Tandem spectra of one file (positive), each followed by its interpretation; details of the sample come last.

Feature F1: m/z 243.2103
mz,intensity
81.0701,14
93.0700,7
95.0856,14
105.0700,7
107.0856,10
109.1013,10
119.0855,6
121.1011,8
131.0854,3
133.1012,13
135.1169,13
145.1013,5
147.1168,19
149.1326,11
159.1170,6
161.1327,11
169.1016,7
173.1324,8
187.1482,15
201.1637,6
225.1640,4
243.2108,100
Ion formula C18H27+; adduct and structure open. Retention time: 305 s.
Assigned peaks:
  81.0701 C6H9+
  93.0700 C7H9+
  95.0856 C7H11+
  105.0700 C8H9+
  107.0856 C8H11+
  109.1013 C8H13+
  119.0855 C9H11+
  121.1011 C9H13+
  131.0854 C10H11+
  133.1012 C10H13+
  135.1169 C10H15+
  145.1013 C11H13+ (C7H14 lost)
  147.1168 C11H15+ (C7H12 lost)
  149.1326 C11H17+ (C7H10 lost)
  159.1170 C12H15+ (C6H12 lost)
  161.1327 C12H17+ (C6H10 lost)
  173.1324 C13H17+ (C5H10 lost)
  187.1482 C14H19+ (C4H8 lost)
  201.1637 C15H21+ (C3H6 lost)
  243.2108 C18H27+ precursor

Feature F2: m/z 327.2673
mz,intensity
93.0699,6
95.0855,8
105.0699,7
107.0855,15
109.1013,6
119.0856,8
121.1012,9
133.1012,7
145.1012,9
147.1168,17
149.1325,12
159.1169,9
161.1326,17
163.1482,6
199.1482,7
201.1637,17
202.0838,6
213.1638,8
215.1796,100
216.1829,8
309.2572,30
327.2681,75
Ion formula C23H35O+; adduct and structure open. Class: Steroids and steroid derivatives. Retention time: 307 s.
Assigned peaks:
  93.0699 C7H9+
  95.0855 C7H11+
  105.0699 C8H9+
  107.0855 C8H11+
  109.1013 C8H13+
  119.0856 C9H11+
  121.1012 C9H13+
  133.1012 C10H13+
  145.1012 C11H13+
  147.1168 C11H15+
  149.1325 C11H17+
  159.1169 C12H15+
  161.1326 C12H17+
  163.1482 C12H19+
  199.1482 C15H19+
  201.1637 C15H21+
  213.1638 C16H21+
  215.1796 C16H23+
  309.2572 C23H33+ (H2O lost)
  327.2681 C23H35O+ precursor
Possible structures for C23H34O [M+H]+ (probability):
  C=C1C=CCC23CCC4C(CCC5CC(O)CCC54C)C2CCC13: 0.07
  C#CC(C)C1CCC2C3CC=C4CC(O)CCC4(C)C3CCC12C: 0.06
  CC1CC(O)CC2CCC3=C4CCC5CCCCC5C4=CCC3C12: 0.03
  none of these: 0.84

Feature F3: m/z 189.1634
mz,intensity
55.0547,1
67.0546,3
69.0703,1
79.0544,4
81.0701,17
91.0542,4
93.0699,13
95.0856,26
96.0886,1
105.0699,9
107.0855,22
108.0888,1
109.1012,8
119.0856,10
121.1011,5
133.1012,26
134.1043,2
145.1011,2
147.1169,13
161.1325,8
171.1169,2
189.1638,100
Ion formula C14H21+; adduct and structure open. Retention time: 306 s.
Assigned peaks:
  67.0546 C5H7+
  69.0703 C5H9+
  79.0544 C6H7+
  81.0701 C6H9+
  91.0542 C7H7+ (C7H14 lost)
  93.0699 C7H9+ (C7H12 lost)
  95.0856 C7H11+ (C7H10 lost)
  105.0699 C8H9+ (C6H12 lost)
  107.0855 C8H11+ (C6H10 lost)
  109.1012 C8H13+ (C6H8 lost)
  119.0856 C9H11+ (C5H10 lost)
  121.1011 C9H13+ (C5H8 lost)
  133.1012 C10H13+ (C4H8 lost)
  145.1011 C11H13+ (C3H8 lost)
  147.1169 C11H15+ (C3H6 lost)
  161.1325 C12H17+ (C2H4 lost)
  189.1638 C14H21+ precursor

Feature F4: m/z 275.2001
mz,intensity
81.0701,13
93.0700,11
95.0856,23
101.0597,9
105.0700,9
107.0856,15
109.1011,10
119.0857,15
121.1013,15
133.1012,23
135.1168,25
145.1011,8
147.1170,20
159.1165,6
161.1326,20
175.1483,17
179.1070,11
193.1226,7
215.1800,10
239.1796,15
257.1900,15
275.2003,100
Ion formula C18H27O2+; adduct and structure open. Retention time: 305 s.
Assigned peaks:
  81.0701 C6H9+
  93.0700 C7H9+
  95.0856 C7H11+
  101.0597 C5H9O2+
  105.0700 C8H9+
  107.0856 C8H11+
  109.1011 C8H13+
  119.0857 C9H11+
  121.1013 C9H13+
  133.1012 C10H13+
  135.1168 C10H15+
  145.1011 C11H13+
  147.1170 C11H15+
  159.1165 C12H15+
  161.1326 C12H17+
  175.1483 C13H19+
  179.1070 C11H15O2+ (C7H12 lost)
  193.1226 C12H17O2+ (C6H10 lost)
  215.1800 C16H23+ (C2H4O2 lost)
  239.1796 C18H23+ (2 H2O lost)
  257.1900 C18H25O+ (H2O lost)
  275.2003 C18H27O2+ precursor

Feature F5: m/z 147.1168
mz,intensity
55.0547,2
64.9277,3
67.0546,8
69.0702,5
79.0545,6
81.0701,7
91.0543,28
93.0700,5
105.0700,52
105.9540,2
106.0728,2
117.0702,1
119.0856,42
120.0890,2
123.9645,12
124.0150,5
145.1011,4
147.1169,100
Ion formula C11H15+; adduct and structure open. Retention time: 305 s.
Assigned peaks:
  67.0546 C5H7+ (C6H8 lost)
  69.0702 C5H9+ (C6H6 lost)
  79.0545 C6H7+ (C5H8 lost)
  81.0701 C6H9+ (C5H6 lost)
  91.0543 C7H7+ (C4H8 lost)
  93.0700 C7H9+ (C4H6 lost)
  105.0700 C8H9+ (C3H6 lost)
  119.0856 C9H11+ (C2H4 lost)
  147.1169 C11H15+ precursor

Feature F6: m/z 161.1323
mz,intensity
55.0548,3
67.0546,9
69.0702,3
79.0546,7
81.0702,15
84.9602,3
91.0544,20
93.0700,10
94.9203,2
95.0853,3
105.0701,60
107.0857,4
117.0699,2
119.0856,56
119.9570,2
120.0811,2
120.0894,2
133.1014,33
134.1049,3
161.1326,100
Ion formula C12H17+; adduct and structure open. Retention time: 299 s.
Assigned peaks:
  55.0548 C4H7+
  67.0546 C5H7+ (C7H10 lost)
  69.0702 C5H9+ (C7H8 lost)
  79.0546 C6H7+ (C6H10 lost)
  81.0702 C6H9+ (C6H8 lost)
  91.0544 C7H7+ (C5H10 lost)
  93.0700 C7H9+ (C5H8 lost)
  95.0853 C7H11+ (C5H6 lost)
  105.0701 C8H9+ (C4H8 lost)
  107.0857 C8H11+ (C4H6 lost)
  119.0856 C9H11+ (C3H6 lost)
  133.1014 C10H13+ (C2H4 lost)
  161.1326 C12H17+ precursor

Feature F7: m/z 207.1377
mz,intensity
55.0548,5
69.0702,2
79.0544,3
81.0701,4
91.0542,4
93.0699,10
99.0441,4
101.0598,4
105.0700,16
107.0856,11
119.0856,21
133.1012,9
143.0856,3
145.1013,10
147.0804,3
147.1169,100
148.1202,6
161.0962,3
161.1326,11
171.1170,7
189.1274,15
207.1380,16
Ion formula C13H19O2+; adduct and structure open. Retention time: 307 s.
Assigned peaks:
  55.0548 C4H7+
  81.0701 C6H9+
  91.0542 C7H7+
  93.0699 C7H9+
  105.0700 C8H9+
  107.0856 C8H11+
  119.0856 C9H11+ (C4H8O2 lost)
  133.1012 C10H13+ (C3H6O2 lost)
  145.1013 C11H13+ (C2H6O2 lost)
  147.1169 C11H15+ (C2H4O2 lost)
  161.1326 C12H17+ (CH2O2 lost)
  171.1170 C13H15+ (2 H2O lost)
  189.1274 C13H17O+ (H2O lost)
  207.1380 C13H19O2+ precursor

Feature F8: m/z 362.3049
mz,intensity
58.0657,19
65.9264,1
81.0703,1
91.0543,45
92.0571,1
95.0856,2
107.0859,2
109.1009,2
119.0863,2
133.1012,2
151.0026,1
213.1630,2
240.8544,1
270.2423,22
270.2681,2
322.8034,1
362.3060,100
Ion formula C23H40NO2+; adduct and structure open. Retention time: 300 s.
Assigned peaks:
  58.0657 C3H8N+
  91.0543 C7H7+
  95.0856 C7H11+
  107.0859 C8H11+
  270.2423 C16H32NO2+ (C7H8 lost)
  362.3060 C23H40NO2+ precursor

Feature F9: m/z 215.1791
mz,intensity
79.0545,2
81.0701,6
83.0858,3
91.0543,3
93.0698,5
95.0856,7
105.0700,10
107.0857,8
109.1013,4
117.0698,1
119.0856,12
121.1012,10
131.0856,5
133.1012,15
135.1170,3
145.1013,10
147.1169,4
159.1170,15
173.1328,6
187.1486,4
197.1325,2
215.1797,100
Ion formula C16H23+; adduct and structure open. Possibly formed in the source. Retention time: 305 s.
Assigned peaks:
  79.0545 C6H7+
  81.0701 C6H9+
  83.0858 C6H11+
  91.0543 C7H7+
  93.0698 C7H9+
  95.0856 C7H11+
  105.0700 C8H9+
  107.0857 C8H11+
  109.1013 C8H13+
  117.0698 C9H9+ (C7H14 lost)
  119.0856 C9H11+ (C7H12 lost)
  121.1012 C9H13+ (C7H10 lost)
  131.0856 C10H11+ (C6H12 lost)
  133.1012 C10H13+ (C6H10 lost)
  135.1170 C10H15+ (C6H8 lost)
  145.1013 C11H13+ (C5H10 lost)
  147.1169 C11H15+ (C5H8 lost)
  159.1170 C12H15+ (C4H8 lost)
  173.1328 C13H17+ (C3H6 lost)
  187.1486 C14H19+ (C2H4 lost)
  215.1797 C16H23+ precursor

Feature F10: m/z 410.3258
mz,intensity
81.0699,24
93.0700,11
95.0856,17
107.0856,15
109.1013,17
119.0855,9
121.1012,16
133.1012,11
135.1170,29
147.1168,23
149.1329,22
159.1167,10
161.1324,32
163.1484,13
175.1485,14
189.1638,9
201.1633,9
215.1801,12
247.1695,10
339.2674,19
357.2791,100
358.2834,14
[M+NH4]+ of C24H40O4. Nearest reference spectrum ChenoDeoxyCholic acid, OC(=O)CCC(C)C1CCC2C3C(O)CC4CC(O)CCC4(C)C3CCC12C; the fit is partial, so an isomer is as likely. The isomer Deoxycholic acid (CC(CCC(=O)O)C1CCC2C3CCC4CC(O)CCC4(C)C3CC(O)C12C) fits about as well. Retention time: 306 s.
Assigned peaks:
  81.0699 C6H9+
  93.0700 C7H9+
  95.0856 C7H11+
  107.0856 C8H11+
  109.1013 C8H13+
  119.0855 C9H11+
  121.1012 C9H13+
  133.1012 C10H13+
  135.1170 C10H15+
  147.1168 C11H15+
  149.1329 C11H17+
  159.1167 C12H15+
  161.1324 C12H17+
  163.1484 C12H19+
  175.1485 C13H19+
  189.1638 C14H21+
  201.1633 C15H21+
  215.1801 C16H23+
  339.2674 C24H35O+ (H9NO3 lost)
  357.2791 C24H37O2+ (2 H2O + NH3 lost)

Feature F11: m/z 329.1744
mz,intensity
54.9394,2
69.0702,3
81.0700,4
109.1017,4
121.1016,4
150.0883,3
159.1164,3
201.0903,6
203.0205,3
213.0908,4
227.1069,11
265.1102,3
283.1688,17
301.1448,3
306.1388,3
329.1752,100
Ion formula C20H25O4+; adduct and structure open. Retention time: 300 s.
Assigned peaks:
  69.0702 C5H9+
  81.0700 C6H9+
  109.1017 C8H13+
  121.1016 C9H13+
  159.1164 C12H15+
  201.0903 C13H13O2+
  213.0908 C14H13O2+
  227.1069 C15H15O2+
  283.1688 C19H23O2+ (CH2O2 lost)
  301.1448 C18H21O4+ (C2H4 lost)
  329.1752 C20H25O4+ precursor
Possible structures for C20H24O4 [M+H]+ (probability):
  CC1OC(=O)c2cc3c(cc21)CCC1C(C)(C(=O)O)CCCC31C: 0.13
  CC1(C(=O)O)CCCC2(C)C3=C(CCC12)C(=O)c1occc1CC3: 0.07
  CC1C(=O)OC2OC(=O)c3ccc(C4(C)CCCC(C)(C)C4)c1c32: 0.06
  CC1COc2c1cc1c(c2O)C23CCCC(C)(C)C2CC1OC3=O: 0.06
  none of these: 0.68

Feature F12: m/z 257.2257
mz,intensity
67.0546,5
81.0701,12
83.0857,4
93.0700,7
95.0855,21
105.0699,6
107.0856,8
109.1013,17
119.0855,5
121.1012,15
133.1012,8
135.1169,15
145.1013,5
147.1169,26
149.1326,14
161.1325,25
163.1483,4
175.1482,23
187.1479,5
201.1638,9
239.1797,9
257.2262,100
Ion formula C19H29+; adduct and structure open. Class: Steroids and steroid derivatives. Retention time: 307 s.
Assigned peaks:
  67.0546 C5H7+
  81.0701 C6H9+
  83.0857 C6H11+
  93.0700 C7H9+
  95.0855 C7H11+
  105.0699 C8H9+
  107.0856 C8H11+
  109.1013 C8H13+
  119.0855 C9H11+
  121.1012 C9H13+
  133.1012 C10H13+
  135.1169 C10H15+
  145.1013 C11H13+
  147.1169 C11H15+
  149.1326 C11H17+
  161.1325 C12H17+ (C7H12 lost)
  163.1483 C12H19+ (C7H10 lost)
  175.1482 C13H19+ (C6H10 lost)
  187.1479 C14H19+ (C5H10 lost)
  201.1638 C15H21+ (C4H8 lost)
  257.2262 C19H29+ precursor
Possible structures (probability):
  Androstane-3,17-diol, CC12CCC3C(CCC4CC(O)CCC43C)C1CCC2O as [M+H-2H2O]+: 0.08
  CC12CCCC1C1CC=C3CC(O)CCC3(C)C1CC2 as [M+H-H2O]+: 0.08
  CC12CCCC=C1CCC1C2CCC2(C)C(O)CCC12 as [M+H-H2O]+: 0.08
  none of these: 0.76

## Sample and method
Source: Rattus norvegicus
Acquired on: Q Exactive
Preparation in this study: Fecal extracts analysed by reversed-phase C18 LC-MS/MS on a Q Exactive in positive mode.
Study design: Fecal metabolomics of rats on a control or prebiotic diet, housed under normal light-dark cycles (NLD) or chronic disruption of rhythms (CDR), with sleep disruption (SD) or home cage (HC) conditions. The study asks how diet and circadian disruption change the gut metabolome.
This injection: treatment: control diet; setting: normal light-dark cycle; material: feces
Dataset: ONR Primary - Rat - fecal
